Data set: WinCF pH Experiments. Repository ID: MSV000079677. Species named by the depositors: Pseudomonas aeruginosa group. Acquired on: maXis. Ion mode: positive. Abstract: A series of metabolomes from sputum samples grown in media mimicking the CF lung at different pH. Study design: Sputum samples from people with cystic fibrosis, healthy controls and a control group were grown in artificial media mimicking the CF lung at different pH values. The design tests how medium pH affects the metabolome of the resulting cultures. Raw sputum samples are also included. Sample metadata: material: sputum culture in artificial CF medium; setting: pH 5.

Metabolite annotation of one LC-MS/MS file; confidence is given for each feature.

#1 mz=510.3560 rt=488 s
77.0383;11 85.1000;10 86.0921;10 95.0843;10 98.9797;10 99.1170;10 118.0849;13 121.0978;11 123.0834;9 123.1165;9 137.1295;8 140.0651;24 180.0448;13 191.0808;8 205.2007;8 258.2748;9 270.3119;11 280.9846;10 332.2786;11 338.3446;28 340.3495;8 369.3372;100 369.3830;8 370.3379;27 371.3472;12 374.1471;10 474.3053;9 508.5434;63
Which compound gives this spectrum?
Level 3: LPE 20:0 | C25H52NO7P | [M+H]+.
Fragment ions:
369.3372 = C23H45O3+
332.2786 = C18H38NO4+
123.1165 = C9H15+
99.1170 = C7H15+
77.0383 = C6H5+

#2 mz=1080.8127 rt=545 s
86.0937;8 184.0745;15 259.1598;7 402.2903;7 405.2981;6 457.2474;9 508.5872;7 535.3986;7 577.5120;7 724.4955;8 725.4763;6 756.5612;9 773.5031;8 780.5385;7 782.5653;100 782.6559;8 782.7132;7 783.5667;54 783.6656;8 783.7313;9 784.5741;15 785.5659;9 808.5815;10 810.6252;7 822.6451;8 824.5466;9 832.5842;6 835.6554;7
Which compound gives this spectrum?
No confident match or formula.

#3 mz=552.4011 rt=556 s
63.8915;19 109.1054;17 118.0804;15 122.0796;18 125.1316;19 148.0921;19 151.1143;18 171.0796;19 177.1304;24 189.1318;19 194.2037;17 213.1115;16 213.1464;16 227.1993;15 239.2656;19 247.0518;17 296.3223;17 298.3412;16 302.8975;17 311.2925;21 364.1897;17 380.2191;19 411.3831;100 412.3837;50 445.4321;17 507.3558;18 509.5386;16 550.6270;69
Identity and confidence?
LPE 23:0, C28H58NO7P, [M+H]+; lysophosphatidylethanolamine by its class-specific fragments.
Fragment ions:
411.3831 = C26H51O3+
380.2191 = C17H35NO6P+
311.2925 = C20H39O2+
227.1993 = C14H27O2+
213.1115 = C11H17O4+
171.0796 = C12H11O+
125.1316 = C9H17+

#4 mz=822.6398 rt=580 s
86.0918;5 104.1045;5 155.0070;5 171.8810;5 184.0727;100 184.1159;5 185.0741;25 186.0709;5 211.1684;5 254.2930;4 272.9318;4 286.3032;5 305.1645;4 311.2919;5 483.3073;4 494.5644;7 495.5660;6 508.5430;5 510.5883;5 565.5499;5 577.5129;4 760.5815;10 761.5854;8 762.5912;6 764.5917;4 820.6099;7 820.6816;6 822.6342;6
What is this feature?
[M+H]+ of PC O-40:5, C48H88NO7P (rule-based lipid annotation).
Fragment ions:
822.6342 = precursor
764.5917 = C45H83NO6P+ loss of C3H6O
761.5854 = C46H82O6P+ loss of C2H7NO
508.5430 = C34H70NO+
494.5644 = C34H72N+
211.1684 = C13H23O2+

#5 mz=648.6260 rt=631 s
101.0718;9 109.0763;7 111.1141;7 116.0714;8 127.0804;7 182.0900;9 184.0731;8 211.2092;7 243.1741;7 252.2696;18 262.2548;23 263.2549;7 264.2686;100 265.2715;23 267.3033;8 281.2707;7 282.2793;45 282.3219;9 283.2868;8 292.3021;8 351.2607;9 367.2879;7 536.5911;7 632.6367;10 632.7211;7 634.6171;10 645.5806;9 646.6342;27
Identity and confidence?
Fragments are those of a ceramide. Mass fits Cer 18:1;O2/24:1, C42H81NO3, as [M+H]+. Double-bond positions are not determined.
Fragment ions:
282.2793 = C18H36NO+
267.3033 = C19H39+
264.2686 = C18H34N+
252.2696 = C17H34N+
243.1741 = C17H23O+
116.0714 = C5H10NO2+
